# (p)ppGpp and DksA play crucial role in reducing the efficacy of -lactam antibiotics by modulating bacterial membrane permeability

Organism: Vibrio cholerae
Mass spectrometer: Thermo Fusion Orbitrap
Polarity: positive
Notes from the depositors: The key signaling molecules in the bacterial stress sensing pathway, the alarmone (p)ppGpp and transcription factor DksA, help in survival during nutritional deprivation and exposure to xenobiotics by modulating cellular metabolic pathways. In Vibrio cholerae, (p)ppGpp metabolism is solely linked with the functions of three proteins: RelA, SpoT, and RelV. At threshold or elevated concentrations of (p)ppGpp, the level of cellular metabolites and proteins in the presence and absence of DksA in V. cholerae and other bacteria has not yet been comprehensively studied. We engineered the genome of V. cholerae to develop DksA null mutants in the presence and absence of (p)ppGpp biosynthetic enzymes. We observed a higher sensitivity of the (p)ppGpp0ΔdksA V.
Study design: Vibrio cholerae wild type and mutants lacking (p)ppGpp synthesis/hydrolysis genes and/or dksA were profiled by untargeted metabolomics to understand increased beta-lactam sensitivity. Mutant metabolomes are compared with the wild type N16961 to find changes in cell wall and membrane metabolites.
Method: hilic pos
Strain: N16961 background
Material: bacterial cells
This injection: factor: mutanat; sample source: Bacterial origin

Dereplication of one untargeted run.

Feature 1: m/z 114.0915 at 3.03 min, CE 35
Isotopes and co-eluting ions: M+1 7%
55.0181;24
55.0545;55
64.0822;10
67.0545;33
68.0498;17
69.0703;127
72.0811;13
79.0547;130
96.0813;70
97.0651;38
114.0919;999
Ion formula C6H12NO+; adduct and structure open. (p = 1.00).
Fragment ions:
- 114.0919 C6H12NO+ (precursor)
- 97.0651 C6H9O+
- 96.0813 C6H10N+
- 79.0547 C6H7+
- 72.0811 C4H10N+
- 69.0703 C5H9+
- 68.0498 C4H6N+
- 67.0545 C5H7+
- 55.0545 C4H7+
- 55.0181 C3H3O+

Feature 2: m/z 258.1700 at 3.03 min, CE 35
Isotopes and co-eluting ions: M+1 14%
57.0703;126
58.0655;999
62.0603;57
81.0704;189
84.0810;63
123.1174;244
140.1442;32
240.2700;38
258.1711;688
Ion C13H24NO4+, likely [M+H]+ of C13H23NO4; structure open. (p = 0.97).
Ranked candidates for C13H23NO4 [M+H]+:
- 4-oxo-4-(2,2,6,6-tetramethylpiperidin-4-yl)oxybutanoic acid, CC1(C)CC(OC(=O)CCC(=O)O)CC(C)(C)N1 23%
- COC(=O)CC(=O)OC1CC(C)(C)NC(C)(C)C1 7%
- none of these 70%
Fragment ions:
- 258.1711 C13H24NO4+ (precursor)
- 123.1174 C9H15+
- 84.0810 C5H10N+
- 81.0704 C6H9+
- 62.0603 C2H8NO+
- 58.0655 C3H8N+
- 57.0703 C4H9+

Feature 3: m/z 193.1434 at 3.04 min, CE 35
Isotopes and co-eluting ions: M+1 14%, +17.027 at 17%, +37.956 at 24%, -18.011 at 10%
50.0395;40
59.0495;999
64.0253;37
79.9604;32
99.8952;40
Ion formula C9H21O4+; adduct and structure open. (p = 0.93).
Fragment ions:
- 59.0495 C3H7O+

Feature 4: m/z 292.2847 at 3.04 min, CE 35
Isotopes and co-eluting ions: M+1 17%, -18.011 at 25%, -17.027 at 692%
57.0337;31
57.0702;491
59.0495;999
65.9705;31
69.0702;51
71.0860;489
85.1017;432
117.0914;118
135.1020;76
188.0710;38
Ion C16H38NO3+, likely [M+NH4]+ of C16H34O3; structure open. (p = 0.95).
Fragment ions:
- 135.1020 C6H15O3+
- 117.0914 C6H13O2+
- 85.1017 C6H13+
- 71.0860 C5H11+
- 69.0702 C5H9+
- 59.0495 C3H7O+
- 57.0702 C4H9+

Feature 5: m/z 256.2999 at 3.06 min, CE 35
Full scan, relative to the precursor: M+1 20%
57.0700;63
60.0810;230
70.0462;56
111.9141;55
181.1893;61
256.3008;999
Ion formula C17H38N+; adduct and structure open. (p = 1.00).
Fragment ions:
- 256.3008 C17H38N+ (precursor)
- 60.0810 C3H10N+
- 57.0700 C4H9+

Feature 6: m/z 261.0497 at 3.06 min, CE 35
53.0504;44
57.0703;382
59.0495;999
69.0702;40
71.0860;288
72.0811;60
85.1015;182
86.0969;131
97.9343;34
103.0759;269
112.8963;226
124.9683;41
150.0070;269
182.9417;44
Ion formula C8H10KN6O2+; adduct and structure open. This ion alone may not settle the call. (p = 0.98).
Fragment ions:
- 150.0070 C4H5KN3O+
- 59.0495 C3H7O+
- 57.0703 C4H9+

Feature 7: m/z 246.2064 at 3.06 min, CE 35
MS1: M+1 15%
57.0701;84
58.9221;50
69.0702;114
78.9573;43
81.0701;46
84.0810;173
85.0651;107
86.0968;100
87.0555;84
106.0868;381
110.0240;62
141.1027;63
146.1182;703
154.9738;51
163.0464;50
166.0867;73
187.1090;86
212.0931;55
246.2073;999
Ion C13H28NO3+, likely [M+H]+ of C13H27NO3; structure open. (p = 0.93).
Ranked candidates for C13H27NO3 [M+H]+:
- CC1(C)CC(O)CC(C)(C)N1CCOCCO (in silico) 17%
- CC(C)(O)CON1C(C)(C)CC(O)CC1(C)C 9%
- none of these 74%
Fragment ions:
- 246.2073 C13H28NO3+ (precursor)
- 146.1182 C7H16NO2+
- 106.0868 C4H12NO2+
- 86.0968 C5H12N+
- 85.0651 C5H9O+
- 84.0810 C5H10N+
- 81.0701 C6H9+
- 69.0702 C5H9+
- 57.0701 C4H9+

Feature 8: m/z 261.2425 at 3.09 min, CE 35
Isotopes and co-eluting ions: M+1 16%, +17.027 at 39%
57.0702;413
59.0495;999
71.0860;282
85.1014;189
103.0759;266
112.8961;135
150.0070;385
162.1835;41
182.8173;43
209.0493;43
Ion C15H33O3+, likely [M+H]+ of C15H32O3; structure open. Likely class: Organooxygen compounds. (p = 0.96).
Ranked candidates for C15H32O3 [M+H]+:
- 1-[2-(2-methoxyethoxy)ethoxy]decane, CCCCCCCCCCOCCOCCOC 45%
- none of these 55%
Fragment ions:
- 103.0759 C5H11O2+
- 85.1014 C6H13+
- 71.0860 C5H11+
- 59.0495 C3H7O+
- 57.0702 C4H9+

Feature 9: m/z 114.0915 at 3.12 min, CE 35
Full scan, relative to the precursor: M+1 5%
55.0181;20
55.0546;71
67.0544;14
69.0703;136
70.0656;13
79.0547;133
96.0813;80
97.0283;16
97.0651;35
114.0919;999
Ion formula C6H12NO+; adduct and structure open. (p = 1.00).
Fragment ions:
- 114.0919 C6H12NO+ (precursor)
- 97.0651 C6H9O+
- 96.0813 C6H10N+
- 79.0547 C6H7+
- 70.0656 C4H8N+
- 69.0703 C5H9+
- 67.0544 C5H7+
- 55.0546 C4H7+
- 55.0181 C3H3O+

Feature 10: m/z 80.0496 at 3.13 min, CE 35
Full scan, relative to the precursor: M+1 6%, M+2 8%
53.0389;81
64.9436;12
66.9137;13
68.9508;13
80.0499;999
Ion formula C5H6N+; adduct and structure open. (p = 1.00).
Fragment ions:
- 80.0499 C5H6N+ (precursor)
- 53.0389 C4H5+

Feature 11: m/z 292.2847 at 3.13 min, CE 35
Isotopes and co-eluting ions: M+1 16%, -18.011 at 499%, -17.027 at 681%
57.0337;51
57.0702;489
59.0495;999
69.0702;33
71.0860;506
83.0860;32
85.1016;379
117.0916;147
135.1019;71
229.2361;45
Ion C16H38NO3+, likely [M+NH4]+ of C16H34O3; structure open. (p = 0.95).
Fragment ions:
- 135.1019 C6H15O3+
- 117.0916 C6H13O2+
- 85.1016 C6H13+
- 71.0860 C5H11+
- 59.0495 C3H7O+
- 57.0702 C4H9+
- 57.0337 C3H5O+

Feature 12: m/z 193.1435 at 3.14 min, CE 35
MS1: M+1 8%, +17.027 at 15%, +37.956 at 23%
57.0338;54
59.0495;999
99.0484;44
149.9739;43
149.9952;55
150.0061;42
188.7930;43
Ion C9H21O4+, likely [M+H]+ of C9H20O4; structure open. (p = 0.95).
Ranked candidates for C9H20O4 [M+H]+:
- 2-[2-(2-hydroxypropoxy)propoxy]propan-1-ol, CC(O)COC(C)COC(C)CO 6%
- 1-[2-(2-hydroxypropoxy)propoxy]propan-2-ol, CC(O)COCC(C)OCC(C)O 6%
- none of these 88%
Fragment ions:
- 59.0495 C3H7O+
- 57.0338 C3H5O+

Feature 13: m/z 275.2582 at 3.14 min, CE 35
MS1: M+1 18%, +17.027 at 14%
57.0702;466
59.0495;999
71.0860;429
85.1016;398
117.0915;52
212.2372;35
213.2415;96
Ion C16H35O3+, likely [M+H]+ of C16H34O3; structure open. (p = 0.98).
Ranked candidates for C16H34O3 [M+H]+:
- 1-(1-decoxypropan-2-yloxy)propan-2-ol, CCCCCCCCCCOCC(C)OCC(C)O 11%
- CC(C)CCCC(C)CCOCC(C)OCC(C)O (in silico) 8%
- none of these 81%
Fragment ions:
- 117.0915 C6H13O2+
- 85.1016 C6H13+
- 71.0860 C5H11+
- 59.0495 C3H7O+
- 57.0702 C4H9+

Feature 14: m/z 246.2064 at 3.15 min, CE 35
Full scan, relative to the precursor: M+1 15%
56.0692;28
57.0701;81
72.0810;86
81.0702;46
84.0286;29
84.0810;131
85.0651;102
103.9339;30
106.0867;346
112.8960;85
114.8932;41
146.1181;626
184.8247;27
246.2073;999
Ion C13H28NO3+, likely [M+H]+ of C13H27NO3; structure open. (p = 0.96).
Ranked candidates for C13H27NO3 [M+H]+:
- CC1(C)CC(O)CC(C)(C)N1CCOCCO (in silico) 17%
- CC(C)(O)CON1C(C)(C)CC(O)CC1(C)C 9%
- none of these 74%
Fragment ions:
- 246.2073 C13H28NO3+ (precursor)
- 146.1181 C7H16NO2+
- 106.0867 C4H12NO2+
- 85.0651 C5H9O+
- 84.0810 C5H10N+
- 81.0702 C6H9+
- 72.0810 C4H10N+
- 57.0701 C4H9+

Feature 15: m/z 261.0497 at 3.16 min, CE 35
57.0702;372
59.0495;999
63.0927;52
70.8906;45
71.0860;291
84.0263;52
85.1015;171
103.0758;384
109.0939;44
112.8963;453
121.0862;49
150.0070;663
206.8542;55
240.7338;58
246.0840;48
Ion formula C8H10KN6O2+; adduct and structure open. This ion alone may not settle the call. (p = 0.98).
Fragment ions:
- 150.0070 C4H5KN3O+
- 59.0495 C3H7O+
- 57.0702 C4H9+

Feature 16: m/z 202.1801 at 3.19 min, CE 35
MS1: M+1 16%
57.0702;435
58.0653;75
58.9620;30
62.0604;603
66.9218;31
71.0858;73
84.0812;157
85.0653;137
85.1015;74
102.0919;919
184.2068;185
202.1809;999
Level 3: C11H23NO2 | [M+H]+ | 4-Hydroxy-1-(2-hydroxyethyl)-2,2,6,6-tetramethylpiperidine or isomer | CC1(C)CC(O)CC(C)(C)N1CCO.
Fragment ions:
- 202.1809 C11H24NO2+ (precursor)
- 102.0919 C5H12NO+
- 85.0653 C5H9O+
- 84.0812 C5H10N+
- 62.0604 C2H8NO+
- 58.0653 C3H8N+
- 57.0702 C4H9+

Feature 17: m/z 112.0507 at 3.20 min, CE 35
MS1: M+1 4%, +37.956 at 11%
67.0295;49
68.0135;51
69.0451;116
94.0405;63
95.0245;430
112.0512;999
Level 2: Cytosine | C4H5N3O | [M+H]+ | c1(=N)ccnc(O)[nH]1. Compound class: Diazines.
Fragment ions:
- 112.0512 C4H6N3O+ (precursor)
- 95.0245 C4H3N2O+
- 94.0405 C4H4N3+
- 69.0451 C3H5N2+
- 68.0135 C3H2NO+
- 67.0295 C3H3N2+

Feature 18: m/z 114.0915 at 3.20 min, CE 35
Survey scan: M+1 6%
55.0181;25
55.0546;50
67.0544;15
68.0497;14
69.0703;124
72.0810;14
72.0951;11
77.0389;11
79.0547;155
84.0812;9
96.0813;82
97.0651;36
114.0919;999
Ion formula C6H12NO+; adduct and structure open. (p = 1.00).
Fragment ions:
- 114.0919 C6H12NO+ (precursor)
- 97.0651 C6H9O+
- 96.0813 C6H10N+
- 84.0812 C5H10N+
- 79.0547 C6H7+
- 72.0810 C4H10N+
- 69.0703 C5H9+
- 68.0497 C4H6N+
- 67.0544 C5H7+
- 55.0546 C4H7+
- 55.0181 C3H3O+

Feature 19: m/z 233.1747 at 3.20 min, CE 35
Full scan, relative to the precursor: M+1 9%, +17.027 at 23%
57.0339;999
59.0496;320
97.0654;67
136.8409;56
Ion formula C12H25O4+; adduct and structure open. (p = 0.99).
Fragment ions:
- 97.0654 C6H9O+
- 59.0496 C3H7O+
- 57.0339 C3H5O+

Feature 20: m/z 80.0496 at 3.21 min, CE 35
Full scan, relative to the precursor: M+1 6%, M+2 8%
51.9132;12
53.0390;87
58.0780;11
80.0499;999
Ion formula C5H6N+; adduct and structure open. (p = 1.00).
Fragment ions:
- 80.0499 C5H6N+ (precursor)
- 53.0390 C4H5+

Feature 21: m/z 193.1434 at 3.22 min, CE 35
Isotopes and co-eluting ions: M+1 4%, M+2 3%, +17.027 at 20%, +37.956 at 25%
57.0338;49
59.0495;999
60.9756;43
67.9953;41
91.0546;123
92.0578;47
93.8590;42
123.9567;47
Ion C9H21O4+, likely [M+H]+ of C9H20O4; structure open. Likely class: Organooxygen compounds. (p = 0.95).
Ranked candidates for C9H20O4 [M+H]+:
- 2-[2-(2-hydroxypropoxy)propoxy]propan-1-ol, CC(O)COC(C)COC(C)CO 19%
- 1-[2-(2-hydroxypropoxy)propoxy]propan-2-ol, CC(O)COCC(C)OCC(C)O 10%
- 3-[3-(3-hydroxypropoxy)propoxy]propan-1-ol, OCCCOCCCOCCCO 7%
- none of these 64%
Fragment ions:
- 91.0546 C7H7+
- 59.0495 C3H7O+
- 57.0338 C3H5O+

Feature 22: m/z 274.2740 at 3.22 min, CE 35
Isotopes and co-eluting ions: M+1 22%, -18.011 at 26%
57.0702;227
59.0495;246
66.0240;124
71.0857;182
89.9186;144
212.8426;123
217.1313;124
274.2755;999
Ion formula C16H36NO2+; adduct and structure open. (p = 0.98).
Ranked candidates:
- Dodecyl isobutyrate, CCCCCCCCCCCCOC(=O)C(C)C as [M+NH4]+ 30%
- 1-(2-dodecoxyethoxy)ethanamine, CCCCCCCCCCCCOCCOC(C)N as [M+H]+ 3%
- none of these 67%
Fragment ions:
- 274.2755 C16H36NO2+ (precursor)
- 71.0857 C5H11+
- 59.0495 C3H7O+
- 57.0702 C4H9+

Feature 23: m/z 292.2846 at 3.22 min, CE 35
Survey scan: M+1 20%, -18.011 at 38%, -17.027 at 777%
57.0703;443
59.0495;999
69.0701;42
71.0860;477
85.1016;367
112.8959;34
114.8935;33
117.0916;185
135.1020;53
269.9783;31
Ion C16H38NO3+, likely [M+NH4]+ of C16H34O3; structure open. (p = 0.95).
Fragment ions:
- 135.1020 C6H15O3+
- 117.0916 C6H13O2+
- 85.1016 C6H13+
- 71.0860 C5H11+
- 69.0701 C5H9+
- 59.0495 C3H7O+
- 57.0703 C4H9+

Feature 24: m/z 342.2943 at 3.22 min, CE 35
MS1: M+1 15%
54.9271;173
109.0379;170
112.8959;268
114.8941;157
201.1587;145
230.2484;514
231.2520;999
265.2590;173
Not annotated.

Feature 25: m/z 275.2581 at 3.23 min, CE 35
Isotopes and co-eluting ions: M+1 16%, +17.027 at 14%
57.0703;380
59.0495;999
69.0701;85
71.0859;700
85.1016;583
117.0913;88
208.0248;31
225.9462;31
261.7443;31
Ion C16H35O3+, likely [M+H]+ of C16H34O3; structure open. (p = 0.99).
Ranked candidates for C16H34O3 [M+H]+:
- 1-(1-decoxypropan-2-yloxy)propan-2-ol, CCCCCCCCCCOCC(C)OCC(C)O 11%
- CC(C)CCCC(C)CCOCC(C)OCC(C)O (in silico) 8%
- none of these 81%
Fragment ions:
- 117.0913 C6H13O2+
- 85.1016 C6H13+
- 71.0859 C5H11+
- 69.0701 C5H9+
- 59.0495 C3H7O+
- 57.0703 C4H9+
